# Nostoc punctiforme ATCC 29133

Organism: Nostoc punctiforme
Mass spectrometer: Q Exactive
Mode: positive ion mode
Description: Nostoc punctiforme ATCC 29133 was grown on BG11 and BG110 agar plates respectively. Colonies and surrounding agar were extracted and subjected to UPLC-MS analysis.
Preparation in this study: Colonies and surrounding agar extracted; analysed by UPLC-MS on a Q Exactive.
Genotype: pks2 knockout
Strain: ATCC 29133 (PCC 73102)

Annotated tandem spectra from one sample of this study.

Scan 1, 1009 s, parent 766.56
81.070 | 5 C6H9+ / 83.086 | 6 C6H11+ / 95.086 | 8 C7H11+ / 97.102 | 4 C7H13+ / 109.101 | 4 C8H13+
184.074 | 20 C5H15NO4P+ / 239.238 | 6 C16H31O+ / 265.253 | 7 C18H33O+ / 383.307 | 8 / 576.507 | 36
577.518 | 100 C37H69O4+ / 578.522 | 41
Assignment: The ion is best explained as C40H81NO10P+.

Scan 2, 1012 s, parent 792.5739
57.071 | 5 C4H9+ / 69.046 | 9 / 81.070 | 8 C6H9+ / 83.086 | 6 C6H11+ / 89.060 | 6
95.086 | 12 C7H11+ / 97.102 | 6 C7H13+ / 109.102 | 8 C8H13+ / 135.117 | 6 C10H15+ / 184.074 | 25 C5H15NO4P+
259.170 | 5 C17H23O2+ / 265.252 | 13 C18H33O+ / 339.290 | 10 C21H39O3+ / 354.409 | 7 C24H52N+ / 383.309 | 15
602.523 | 6 / 603.535 | 100 C39H71O4+ / 604.538 | 45
Assignment: Formula only (level 4): ion C42H83NO10P+; adduct uncertain.

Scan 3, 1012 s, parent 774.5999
72.082 | 25 C4H10N+ / 81.071 | 18 C6H9+ / 83.086 | 19 C6H11+ / 89.060 | 29 / 95.086 | 27 C7H11+
97.102 | 20 C7H13+ / 101.060 | 51 C5H9O2+ / 105.070 | 22 C8H9+ / 109.102 | 17 C8H13+ / 133.086 | 23
170.058 | 42 C4H13NO4P+ / 184.074 | 78 C5H15NO4P+ / 195.003 | 14 / 265.253 | 23 C18H33O+ / 383.309 | 13
603.536 | 70 C39H71O4+ / 605.551 | 100 C39H73O4+ / 606.555 | 42
Assignment: PC 35:1, C43H84NO8P, [M+H]+; phosphatidylcholine by its class-specific fragments.

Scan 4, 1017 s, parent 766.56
81.071 | 8 C6H9+ / 92.048 | 7 / 95.086 | 9 C7H11+ / 97.102 | 4 C7H13+ / 184.074 | 21 C5H15NO4P+
265.253 | 9 C18H33O+ / 383.310 | 8 / 576.508 | 41 / 577.518 | 100 C37H69O4+ / 578.523 | 42
Assignment: Precursor ion composition C40H81NO10P+; no structure assigned.

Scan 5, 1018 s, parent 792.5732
69.046 | 9 / 81.071 | 7 C6H9+ / 83.086 | 7 C6H11+ / 89.060 | 5 / 95.086 | 10 C7H11+
97.102 | 6 C7H13+ / 109.102 | 8 C8H13+ / 121.102 | 5 C9H13+ / 184.074 | 23 C5H15NO4P+ / 259.169 | 8 C17H23O2+
265.253 | 16 C18H33O+ / 312.361 | 5 / 339.289 | 9 C21H39O3+ / 383.309 | 15 / 423.376 | 6
602.523 | 6 / 603.535 | 100 C39H71O4+ / 604.539 | 45
Assignment: Level 4: C42H83NO10P+.

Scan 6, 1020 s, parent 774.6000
72.082 | 27 C4H10N+ / 81.071 | 20 C6H9+ / 87.045 | 20 C4H7O2+ / 89.060 | 90 / 95.086 | 29 C7H11+
101.060 | 60 C5H9O2+ / 105.070 | 86 C8H9+ / 109.102 | 18 C8H13+ / 133.086 | 75 / 170.058 | 47 C4H13NO4P+
177.113 | 21 / 184.074 | 88 C5H15NO4P+ / 225.128 | 31 C16H17O+ / 265.253 | 23 C18H33O+ / 383.310 | 21
603.536 | 84 C39H71O4+ / 605.551 | 100 C39H73O4+ / 606.554 | 44
Assignment: [M+H]+ of PC 35:1, C43H84NO8P (rule-based lipid annotation).

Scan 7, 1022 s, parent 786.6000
89.060 | 13 / 105.070 | 12 C8H9+ / 133.086 | 7 / 184.074 | 100 C5H15NO4P+ / 225.127 | 5 C16H17O+
259.169 | 6 C17H23O2+ / 383.309 | 6
Assignment: Fragments are those of a phosphatidylcholine. Mass fits PC 36:2, C44H84NO8P, as [M+H]+.

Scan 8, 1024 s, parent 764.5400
81.071 | 6 C6H9+ / 83.086 | 5 C6H11+ / 89.060 | 7 / 95.086 | 6 C7H11+ / 109.102 | 4 C8H13+
121.102 | 5 C9H13+ / 133.086 | 5 / 135.117 | 6 C10H15+ / 184.074 | 4 / 237.221 | 6 C16H29O+
265.252 | 7 C18H33O+ / 311.258 | 5 C19H35O3+ / 575.504 | 100 C37H67O4+ / 576.507 | 41
Assignment: phosphatidylglycerol (or its isomer BMP); PG 34:2; C40H75O10P; [M+NH4]+.

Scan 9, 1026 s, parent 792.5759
69.046 | 9 / 81.071 | 6 C6H9+ / 83.086 | 6 C6H11+ / 89.060 | 6 / 95.086 | 10 C7H11+
97.102 | 5 C7H13+ / 109.102 | 8 C8H13+ / 184.074 | 23 C5H15NO4P+ / 259.169 | 50 C17H23O2+ / 260.173 | 9
265.253 | 14 C18H33O+ / 312.362 | 8 C21H46N+ / 339.289 | 9 C21H39O3+ / 383.310 | 10 / 423.376 | 11
602.521 | 6 / 603.535 | 100 C39H71O4+ / 604.539 | 43
Assignment: Formula only (level 4): ion C42H83NO10P+; adduct uncertain.

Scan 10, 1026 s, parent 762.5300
87.045 | 13 C4H7O2+ / 89.060 | 96 / 90.064 | 8 / 105.070 | 66 C8H9+ / 106.074 | 16
121.065 | 8 C8H9O+ / 131.086 | 7 C10H11+ / 133.086 | 75 / 134.090 | 10 / 177.113 | 19
184.074 | 100 C5H15NO4P+ / 185.077 | 17 / 225.128 | 14 C16H17O+ / 226.131 | 11 / 269.154 | 6 C18H21O2+
374.219 | 6 C18H32NO7+ / 573.489 | 32 C37H65O4+ / 574.493 | 12
Assignment: Precursor ion composition C40H77NO10P+; no structure assigned.

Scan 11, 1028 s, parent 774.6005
69.046 | 16 / 72.082 | 27 C4H10N+ / 81.071 | 19 C6H9+ / 83.086 | 13 C6H11+ / 89.061 | 21
95.086 | 26 C7H11+ / 97.102 | 15 C7H13+ / 101.060 | 57 C5H9O2+ / 109.101 | 19 C8H13+ / 121.102 | 13 C9H13+
133.086 | 19 / 170.058 | 41 C4H13NO4P+ / 184.074 | 86 C5H15NO4P+ / 265.253 | 22 C18H33O+ / 383.308 | 31
603.536 | 75 C39H71O4+ / 605.551 | 100 C39H73O4+ / 606.554 | 42
Assignment: PC 35:1, C43H84NO8P, [M+H]+; phosphatidylcholine by its class-specific fragments.

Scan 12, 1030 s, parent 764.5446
81.071 | 5 C6H9+ / 83.086 | 5 C6H11+ / 89.060 | 6 / 95.086 | 7 C7H11+ / 97.102 | 5 C7H13+
109.102 | 4 C8H13+ / 121.102 | 5 C9H13+ / 135.117 | 5 C10H15+ / 237.221 | 7 C16H29O+ / 265.253 | 6 C18H33O+
311.259 | 5 C19H35O3+ / 575.504 | 100 C37H67O4+ / 576.507 | 45
Assignment: PG 34:2, C40H75O10P, [M+NH4]+; phosphatidylglycerol (or its isomer BMP) by its class-specific fragments.

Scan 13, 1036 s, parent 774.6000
72.082 | 27 C4H10N+ / 81.071 | 18 C6H9+ / 83.086 | 14 C6H11+ / 87.045 | 12 C4H7O2+ / 89.060 | 19
95.086 | 24 C7H11+ / 97.102 | 15 C7H13+ / 101.060 | 59 C5H9O2+ / 109.102 | 18 C8H13+ / 133.086 | 12
170.058 | 40 C4H13NO4P+ / 184.074 | 68 C5H15NO4P+ / 195.003 | 12 / 265.253 | 18 C18H33O+ / 423.376 | 13
603.537 | 63 C39H71O4+ / 605.551 | 100 C39H73O4+ / 606.554 | 39
Assignment: [M+H]+ of PC 35:1, C43H84NO8P (rule-based lipid annotation).

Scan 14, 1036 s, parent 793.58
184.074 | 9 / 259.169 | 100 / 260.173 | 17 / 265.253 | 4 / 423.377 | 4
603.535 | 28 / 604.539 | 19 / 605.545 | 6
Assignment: Unassigned.

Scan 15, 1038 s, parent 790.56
57.071 | 16 C4H9+ / 69.046 | 13 / 81.071 | 11 C6H9+ / 89.061 | 40 / 95.086 | 17 C7H11+
109.102 | 12 C8H13+ / 133.086 | 28 / 184.074 | 100 C5H15NO4P+ / 227.201 | 61 C14H27O2+ / 312.362 | 19 C21H46N+
326.378 | 17 C22H48N+ / 339.287 | 13 / 354.412 | 13 C24H52N+ / 423.376 | 19 / 601.520 | 67 C39H69O4+
602.522 | 27 / 617.540 | 12 C39H71NO4+• / 618.547 | 15 C39H72NO4+
Assignment: The ion is best explained as C42H81NO10P+.

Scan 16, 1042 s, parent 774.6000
57.071 | 14 C4H9+ / 71.087 | 13 C5H11+ / 72.082 | 27 C4H10N+ / 81.071 | 20 C6H9+ / 83.086 | 16 C6H11+
87.045 | 16 C4H7O2+ / 89.060 | 18 / 95.086 | 29 C7H11+ / 97.102 | 19 C7H13+ / 101.060 | 75 C5H9O2+
109.102 | 18 C8H13+ / 121.102 | 13 C9H13+ / 170.058 | 47 C4H13NO4P+ / 184.074 | 69 C5H15NO4P+ / 265.253 | 18 C18H33O+
603.536 | 64 C39H71O4+ / 605.551 | 100 C39H73O4+ / 606.554 | 47
Assignment: Level 3: PC 35:1 | C43H84NO8P | [M+H]+.

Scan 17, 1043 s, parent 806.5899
57.071 | 15 C4H9+ / 69.046 | 13 / 71.086 | 13 C5H11+ / 85.102 | 15 C6H13+ / 87.045 | 18 C4H7O2+
89.060 | 100 / 105.070 | 18 C8H9+ / 133.086 | 65 / 177.112 | 17 / 184.074 | 51 C5H15NO4P+
259.170 | 23 C17H23O2+ / 312.361 | 10 / 354.410 | 9 C24H52N+ / 423.380 | 10 / 437.396 | 12
479.438 | 9 / 617.551 | 32 C40H73O4+ / 618.556 | 17
Assignment: Formula only (level 4): ion C43H85NO10P+; adduct uncertain.

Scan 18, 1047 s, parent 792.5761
69.046 | 5 / 81.071 | 7 C6H9+ / 83.086 | 7 C6H11+ / 87.045 | 7 C4H7O2+ / 89.060 | 7
95.086 | 11 C7H11+ / 97.102 | 6 C7H13+ / 109.102 | 7 C8H13+ / 184.074 | 15 / 259.170 | 9 C17H23O2+
265.253 | 13 C18H33O+ / 312.362 | 6 C21H46N+ / 339.290 | 9 C21H39O3+ / 340.394 | 5 C23H50N+ / 423.376 | 12
479.439 | 5 / 603.535 | 100 C39H71O4+ / 604.538 | 42
Assignment: Lipid: PG 36:2 (C42H79O10P, [M+NH4]+).

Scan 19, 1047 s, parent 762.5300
57.071 | 4 C4H9+ / 71.086 | 4 C5H11+ / 87.045 | 4 C4H7O2+ / 89.060 | 24 / 95.086 | 4 C7H11+
133.086 | 16 / 177.113 | 5 / 184.074 | 100 C5H15NO4P+ / 185.077 | 16 / 573.488 | 31 C37H65O4+
574.491 | 11
Assignment: Precursor ion composition C40H77NO10P+; no structure assigned.

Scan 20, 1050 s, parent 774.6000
72.082 | 26 C4H10N+ / 81.071 | 17 C6H9+ / 83.086 | 13 C6H11+ / 87.045 | 17 C4H7O2+ / 89.060 | 20
95.086 | 23 C7H11+ / 97.102 | 20 C7H13+ / 101.060 | 73 C5H9O2+ / 109.102 | 17 C8H13+ / 123.117 | 11 C9H15+
133.086 | 14 / 170.058 | 39 C4H13NO4P+ / 184.074 | 58 C5H15NO4P+ / 195.003 | 13 / 265.252 | 15 C18H33O+
603.537 | 53 C39H71O4+ / 605.551 | 100 C39H73O4+ / 606.554 | 36
Assignment: Lipid: PC 35:1 (C43H84NO8P, [M+H]+).

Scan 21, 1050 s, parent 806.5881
57.071 | 18 C4H9+ / 69.046 | 14 / 71.086 | 15 C5H11+ / 85.102 | 18 C6H13+ / 87.045 | 16 C4H7O2+
89.060 | 100 / 95.086 | 12 C7H11+ / 105.070 | 16 C8H9+ / 133.086 | 59 / 177.112 | 19
184.074 | 44 C5H15NO4P+ / 259.168 | 11 / 312.362 | 12 C21H46N+ / 381.330 | 9 / 423.377 | 15
437.394 | 19 / 617.549 | 37 C40H73O4+ / 618.554 | 18
Assignment: Precursor ion composition C43H85NO10P+; no structure assigned.

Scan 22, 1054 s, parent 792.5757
69.046 | 8 / 81.071 | 7 C6H9+ / 83.086 | 6 C6H11+ / 87.045 | 10 C4H7O2+ / 89.060 | 11
95.086 | 11 C7H11+ / 97.102 | 6 C7H13+ / 109.102 | 8 C8H13+ / 121.101 | 6 C9H13+ / 133.086 | 8
135.117 | 6 C10H15+ / 184.074 | 15 / 259.170 | 8 C17H23O2+ / 265.253 | 13 C18H33O+ / 339.289 | 10 C21H39O3+
423.377 | 13 / 603.535 | 100 C39H71O4+ / 604.538 | 43
Assignment: Fragments are those of a phosphatidylglycerol (or its isomer BMP). Mass fits PG 36:2, C42H79O10P, as [M+NH4]+.

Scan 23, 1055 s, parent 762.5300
57.071 | 4 C4H9+ / 71.086 | 4 C5H11+ / 89.060 | 24 / 133.086 | 14 / 177.113 | 4
184.074 | 100 C5H15NO4P+ / 185.077 | 15 / 573.488 | 31 C37H65O4+ / 574.492 | 13
Assignment: Level 4: C40H77NO10P+.

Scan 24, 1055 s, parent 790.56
57.071 | 15 C4H9+ / 69.045 | 17 / 81.071 | 14 C6H9+ / 87.045 | 13 C4H7O2+ / 89.060 | 55
95.086 | 15 C7H11+ / 109.102 | 15 C8H13+ / 133.086 | 35 / 184.073 | 100 C5H15NO4P+ / 227.200 | 46 C14H27O2+
259.171 | 14 C17H23O2+ / 312.362 | 19 / 423.376 | 35 / 437.393 | 18 / 479.437 | 16
601.520 | 79 C39H69O4+ / 602.521 | 32 / 617.539 | 14
Assignment: Precursor ion composition C42H81NO10P+; no structure assigned.

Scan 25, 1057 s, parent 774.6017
72.082 | 27 C4H10N+ / 81.071 | 18 C6H9+ / 83.086 | 15 C6H11+ / 87.045 | 30 C4H7O2+ / 89.060 | 33
95.086 | 23 C7H11+ / 97.102 | 15 C7H13+ / 101.060 | 78 C5H9O2+ / 109.102 | 20 C8H13+ / 133.086 | 30
170.058 | 48 C4H13NO4P+ / 184.074 | 59 C5H15NO4P+ / 382.440 | 25 C26H56N+ / 383.444 | 26 / 423.377 | 17
603.537 | 47 C39H71O4+ / 605.551 | 100 C39H73O4+ / 606.554 | 42
Assignment: Level 3: PC 35:1 | C43H84NO8P | [M+H]+.

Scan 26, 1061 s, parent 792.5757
69.046 | 9 / 81.071 | 7 C6H9+ / 83.086 | 7 C6H11+ / 87.045 | 11 C4H7O2+ / 89.060 | 15
95.086 | 11 C7H11+ / 97.102 | 6 C7H13+ / 109.102 | 6 C8H13+ / 133.086 | 11 / 184.074 | 13
259.169 | 14 C17H23O2+ / 265.253 | 14 C18H33O+ / 312.363 | 7 C21H46N+ / 339.289 | 8 C21H39O3+ / 423.377 | 13
437.392 | 6 / 603.535 | 100 C39H71O4+ / 604.538 | 50
Assignment: phosphatidylglycerol (or its isomer BMP); PG 36:2; C42H79O10P; [M+NH4]+. Sum composition; the individual chains are not resolved.

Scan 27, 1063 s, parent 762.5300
57.071 | 5 C4H9+ / 71.086 | 4 C5H11+ / 85.102 | 5 C6H13+ / 89.060 | 25 / 133.086 | 15
177.112 | 5 / 184.074 | 100 C5H15NO4P+ / 185.077 | 17 / 382.441 | 5 C26H56N+ / 573.488 | 33 C37H65O4+
574.491 | 12
Assignment: Level 4: C40H77NO10P+.

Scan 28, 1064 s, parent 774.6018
72.082 | 26 C4H10N+ / 81.071 | 17 C6H9+ / 83.086 | 15 C6H11+ / 87.045 | 28 C4H7O2+ / 89.060 | 30
95.086 | 21 C7H11+ / 97.102 | 14 C7H13+ / 101.060 | 43 C5H9O2+ / 109.102 | 14 C8H13+ / 133.086 | 18
170.058 | 45 C4H13NO4P+ / 184.074 | 63 C5H15NO4P+ / 382.440 | 23 C26H56N+ / 383.444 | 18 / 423.376 | 19
603.536 | 44 C39H71O4+ / 605.550 | 100 C39H73O4+ / 606.554 | 47
Assignment: phosphatidylcholine; PC 35:1; C43H84NO8P; [M+H]+.

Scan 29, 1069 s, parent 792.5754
57.071 | 6 C4H9+ / 69.046 | 9 / 83.086 | 5 C6H11+ / 87.045 | 10 C4H7O2+ / 89.060 | 15
95.086 | 11 C7H11+ / 97.102 | 5 C7H13+ / 109.102 | 7 C8H13+ / 133.086 | 9 / 184.074 | 10
259.169 | 57 C17H23O2+ / 260.173 | 8 / 265.253 | 15 C18H33O+ / 312.363 | 6 C21H46N+ / 339.289 | 9 C21H39O3+
423.375 | 8 / 603.535 | 100 C39H71O4+ / 604.538 | 43
Assignment: [M+NH4]+ of PG 36:2, C42H79O10P (rule-based lipid annotation).
